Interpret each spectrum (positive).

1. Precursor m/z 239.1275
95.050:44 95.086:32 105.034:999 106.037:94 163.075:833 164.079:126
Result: Ion C13H19O4+, likely [M+H]+ of C13H18O4; structure open. (p = 0.96). tR 217 s.
Peak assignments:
95.050 C6H7O+
105.034 C7H5O+
163.075 C10H11O2+ (loss of C3H8O2)

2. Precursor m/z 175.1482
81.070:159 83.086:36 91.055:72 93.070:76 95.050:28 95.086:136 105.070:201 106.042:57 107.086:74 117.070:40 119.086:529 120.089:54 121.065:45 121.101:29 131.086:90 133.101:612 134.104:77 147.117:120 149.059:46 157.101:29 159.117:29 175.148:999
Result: Composition C13H19+; not identified further. (p = 1.00). tR 218 s.
Ranked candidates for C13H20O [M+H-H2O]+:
2,5,5-trimethyl-1,3,6,7-tetrahydronaphthalen-2-ol, CC1(O)CC=C2C(=CCCC2(C)C)C1: 0.12
CC1=CC2=CC(O)CC(C)(C)C2CC1 (in silico): 0.03
not listed: 0.85
Peak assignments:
81.070 C6H9+ (loss of C7H10)
83.086 C6H11+ (loss of C7H8)
91.055 C7H7+ (loss of C6H12)
93.070 C7H9+ (loss of C6H10)
95.086 C7H11+ (loss of C6H8)
105.070 C8H9+ (loss of C5H10)
107.086 C8H11+ (loss of C5H8)
117.070 C9H9+ (loss of C4H10)
119.086 C9H11+ (loss of C4H8)
121.101 C9H13+ (loss of C4H6)
131.086 C10H11+ (loss of C3H8)
133.101 C10H13+ (loss of C3H6)
147.117 C11H15+ (loss of C2H4)
159.117 C12H15+ (loss of CH4)
175.148 C13H19+ precursor

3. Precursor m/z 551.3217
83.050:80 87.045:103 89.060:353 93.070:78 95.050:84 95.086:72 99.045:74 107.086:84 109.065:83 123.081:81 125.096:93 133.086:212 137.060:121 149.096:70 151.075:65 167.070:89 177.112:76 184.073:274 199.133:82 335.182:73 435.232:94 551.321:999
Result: Formula only (level 4): ion C30H47O9+; adduct uncertain. tR 222 s.
Peak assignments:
83.050 C5H7O+
87.045 C4H7O2+
89.060 C4H9O2+
93.070 C7H9+
95.050 C6H7O+
95.086 C7H11+
107.086 C8H11+
109.065 C7H9O+
125.096 C8H13O+
133.086 C6H13O3+
137.060 C8H9O2+
149.096 C10H13O+
151.075 C9H11O2+
167.070 C9H11O3+
177.112 C8H17O4+
184.073 C9H12O4+•
199.133 C11H19O3+
551.321 C30H47O9+ precursor

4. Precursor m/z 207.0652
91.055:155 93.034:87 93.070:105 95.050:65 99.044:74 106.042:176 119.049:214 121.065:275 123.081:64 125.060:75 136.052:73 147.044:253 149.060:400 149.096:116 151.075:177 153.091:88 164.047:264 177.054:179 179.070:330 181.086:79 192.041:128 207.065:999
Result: Composition C11H11O4+; not identified further. (p = 1.00). tR 222 s.
Peak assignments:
91.055 C7H7+
93.034 C6H5O+
93.070 C7H9+
95.050 C6H7O+
99.044 C5H7O2+
106.042 C7H6O+•
119.049 C8H7O+ (loss of C3H4O3)
121.065 C8H9O+ (loss of C3H2O3)
125.060 C7H9O2+ (loss of C4H2O2)
136.052 C8H8O2+•
147.044 C9H7O2+ (loss of C2H4O2)
149.060 C9H9O2+ (loss of C2H2O2)
151.075 C9H11O2+ (loss of C2O2)
164.047 C9H8O3+•
177.054 C10H9O3+ (loss of CH2O)
179.070 C10H11O3+ (loss of CO)
192.041 C10H8O4+•
207.065 C11H11O4+ precursor

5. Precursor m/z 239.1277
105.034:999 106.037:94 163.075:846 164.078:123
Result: Ion C13H19O4+, likely [M+H]+ of C13H18O4; structure open. (p = 0.97). tR 223 s.
Peak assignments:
105.034 C7H5O+
163.075 C10H11O2+ (loss of C3H8O2)

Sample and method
Source given for the study: environmental samples
Instrument: Q-Exactive
Preparation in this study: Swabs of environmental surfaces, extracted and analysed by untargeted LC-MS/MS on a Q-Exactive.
Material: environmental swab
Setting: human habitat
Dataset: MS Human Habitat Group 2
